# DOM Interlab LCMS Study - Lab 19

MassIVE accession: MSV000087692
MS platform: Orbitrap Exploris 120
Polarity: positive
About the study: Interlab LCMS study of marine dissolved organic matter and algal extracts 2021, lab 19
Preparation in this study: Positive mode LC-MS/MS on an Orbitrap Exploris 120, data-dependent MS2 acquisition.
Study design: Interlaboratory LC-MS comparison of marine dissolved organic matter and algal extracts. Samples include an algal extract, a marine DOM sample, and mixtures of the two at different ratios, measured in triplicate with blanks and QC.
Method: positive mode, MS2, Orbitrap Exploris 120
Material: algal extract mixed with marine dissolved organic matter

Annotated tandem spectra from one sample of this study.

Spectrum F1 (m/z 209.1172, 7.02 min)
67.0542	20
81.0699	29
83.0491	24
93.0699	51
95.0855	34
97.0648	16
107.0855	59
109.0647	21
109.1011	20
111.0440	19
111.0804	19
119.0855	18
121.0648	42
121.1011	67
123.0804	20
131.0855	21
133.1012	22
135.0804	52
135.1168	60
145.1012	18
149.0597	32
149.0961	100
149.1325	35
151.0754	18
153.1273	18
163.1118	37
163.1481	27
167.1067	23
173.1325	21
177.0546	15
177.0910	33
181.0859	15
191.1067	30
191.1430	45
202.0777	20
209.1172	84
Ion formula C12H17O3+; adduct and structure open. Confidence 0.99.

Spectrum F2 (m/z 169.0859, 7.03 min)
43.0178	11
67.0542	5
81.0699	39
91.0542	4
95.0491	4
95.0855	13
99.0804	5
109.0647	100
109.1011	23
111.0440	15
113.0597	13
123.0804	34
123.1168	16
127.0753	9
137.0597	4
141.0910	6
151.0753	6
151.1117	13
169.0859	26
Ion formula C9H13O3+; adduct and structure open. Confidence 1.00.

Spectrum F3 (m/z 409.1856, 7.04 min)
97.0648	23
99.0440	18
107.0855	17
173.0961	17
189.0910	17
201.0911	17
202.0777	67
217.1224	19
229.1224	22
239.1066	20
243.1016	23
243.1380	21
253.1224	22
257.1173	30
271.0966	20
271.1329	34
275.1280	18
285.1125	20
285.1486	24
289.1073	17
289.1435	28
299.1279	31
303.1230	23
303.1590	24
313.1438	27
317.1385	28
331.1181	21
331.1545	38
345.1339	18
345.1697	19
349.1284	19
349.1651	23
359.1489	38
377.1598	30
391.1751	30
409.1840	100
Likely formula C21H28O8 ([M+H]+, ion C21H29O8+). Confidence 0.92.

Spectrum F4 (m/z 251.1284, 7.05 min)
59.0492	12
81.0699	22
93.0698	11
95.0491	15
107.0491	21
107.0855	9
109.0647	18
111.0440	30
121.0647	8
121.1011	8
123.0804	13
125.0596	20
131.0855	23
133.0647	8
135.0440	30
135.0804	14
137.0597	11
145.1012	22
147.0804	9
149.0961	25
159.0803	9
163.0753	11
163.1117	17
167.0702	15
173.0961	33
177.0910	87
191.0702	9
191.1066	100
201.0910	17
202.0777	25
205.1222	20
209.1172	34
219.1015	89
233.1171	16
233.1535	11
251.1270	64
Ion formula C14H19O4+; adduct and structure open. May be an in-source fragment. Confidence 1.00.

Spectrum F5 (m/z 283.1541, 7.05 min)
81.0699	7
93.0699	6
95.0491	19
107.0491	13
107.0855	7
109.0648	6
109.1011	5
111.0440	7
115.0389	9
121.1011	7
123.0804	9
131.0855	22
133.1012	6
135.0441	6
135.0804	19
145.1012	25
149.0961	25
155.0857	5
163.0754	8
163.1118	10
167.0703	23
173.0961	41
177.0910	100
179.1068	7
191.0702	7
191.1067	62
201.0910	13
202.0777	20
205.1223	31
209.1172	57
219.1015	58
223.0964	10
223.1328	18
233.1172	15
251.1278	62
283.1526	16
Likely formula C15H22O5 ([M+H]+, ion C15H23O5+). Confidence 0.91.

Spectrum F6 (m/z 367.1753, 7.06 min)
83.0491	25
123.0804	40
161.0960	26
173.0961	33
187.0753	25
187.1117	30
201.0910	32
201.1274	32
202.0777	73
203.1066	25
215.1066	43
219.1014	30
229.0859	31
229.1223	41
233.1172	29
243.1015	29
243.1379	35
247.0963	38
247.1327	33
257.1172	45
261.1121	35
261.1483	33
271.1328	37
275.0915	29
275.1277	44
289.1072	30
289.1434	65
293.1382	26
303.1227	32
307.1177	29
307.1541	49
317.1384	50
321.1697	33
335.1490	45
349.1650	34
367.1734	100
Likely formula C19H26O7 ([M+H]+, ion C19H27O7+). Confidence 0.87.

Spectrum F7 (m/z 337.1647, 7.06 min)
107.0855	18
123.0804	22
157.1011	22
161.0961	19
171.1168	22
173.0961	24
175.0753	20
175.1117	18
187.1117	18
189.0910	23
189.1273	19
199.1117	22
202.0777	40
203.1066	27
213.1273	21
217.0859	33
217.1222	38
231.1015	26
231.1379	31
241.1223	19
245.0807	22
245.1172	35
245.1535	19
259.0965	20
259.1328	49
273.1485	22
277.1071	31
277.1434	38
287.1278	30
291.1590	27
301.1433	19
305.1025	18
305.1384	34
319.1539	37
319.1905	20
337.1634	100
Likely formula C18H24O6 ([M+H]+, ion C18H25O6+). Confidence 0.86.

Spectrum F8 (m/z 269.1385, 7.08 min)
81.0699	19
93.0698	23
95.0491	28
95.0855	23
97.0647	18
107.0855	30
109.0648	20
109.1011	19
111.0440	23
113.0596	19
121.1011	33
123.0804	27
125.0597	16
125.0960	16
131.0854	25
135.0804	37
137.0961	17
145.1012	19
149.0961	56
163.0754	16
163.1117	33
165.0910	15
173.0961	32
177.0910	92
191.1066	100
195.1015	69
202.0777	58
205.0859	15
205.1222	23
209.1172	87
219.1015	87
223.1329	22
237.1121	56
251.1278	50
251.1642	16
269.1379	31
Likely formula C14H20O5 ([M+H]+, ion C14H21O5+). Confidence 0.86.

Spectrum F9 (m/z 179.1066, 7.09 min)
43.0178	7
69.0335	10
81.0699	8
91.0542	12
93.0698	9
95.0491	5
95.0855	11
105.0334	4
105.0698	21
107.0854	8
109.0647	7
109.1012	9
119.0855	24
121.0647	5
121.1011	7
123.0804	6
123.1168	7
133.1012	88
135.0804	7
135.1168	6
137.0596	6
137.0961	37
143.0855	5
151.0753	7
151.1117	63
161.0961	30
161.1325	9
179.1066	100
Ion formula C11H15O2+; adduct and structure open. Confidence 1.00.

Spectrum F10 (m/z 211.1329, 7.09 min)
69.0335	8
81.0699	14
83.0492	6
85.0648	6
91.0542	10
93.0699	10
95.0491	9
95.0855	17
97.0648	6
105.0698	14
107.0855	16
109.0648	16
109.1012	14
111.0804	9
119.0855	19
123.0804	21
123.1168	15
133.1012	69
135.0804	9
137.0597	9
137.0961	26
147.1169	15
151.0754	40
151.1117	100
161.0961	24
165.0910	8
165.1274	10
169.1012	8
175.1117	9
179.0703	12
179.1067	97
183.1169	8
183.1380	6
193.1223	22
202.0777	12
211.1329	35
Ion formula C12H19O3+; adduct and structure open. Confidence 1.00.

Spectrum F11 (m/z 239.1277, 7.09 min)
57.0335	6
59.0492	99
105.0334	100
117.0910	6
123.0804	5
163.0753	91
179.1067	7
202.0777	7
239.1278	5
Likely formula C13H18O4 ([M+H]+, ion C13H19O4+). Class: Benzene and substituted derivatives. Confidence 0.97.
Structure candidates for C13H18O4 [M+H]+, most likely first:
1-(2-hydroxypropoxy)propan-2-yl benzoate, CC(O)COCC(C)OC(=O)c1ccccc1 10%
none of these 90%

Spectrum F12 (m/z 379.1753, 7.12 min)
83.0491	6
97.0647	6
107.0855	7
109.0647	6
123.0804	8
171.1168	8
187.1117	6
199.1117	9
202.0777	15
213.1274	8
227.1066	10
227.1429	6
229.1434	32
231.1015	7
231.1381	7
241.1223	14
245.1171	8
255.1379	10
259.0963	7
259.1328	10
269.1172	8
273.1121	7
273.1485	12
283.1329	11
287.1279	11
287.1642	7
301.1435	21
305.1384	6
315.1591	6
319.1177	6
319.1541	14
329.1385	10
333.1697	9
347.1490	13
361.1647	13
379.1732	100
Likely formula C20H26O7 ([M+H]+, ion C20H27O7+). Confidence 0.94.
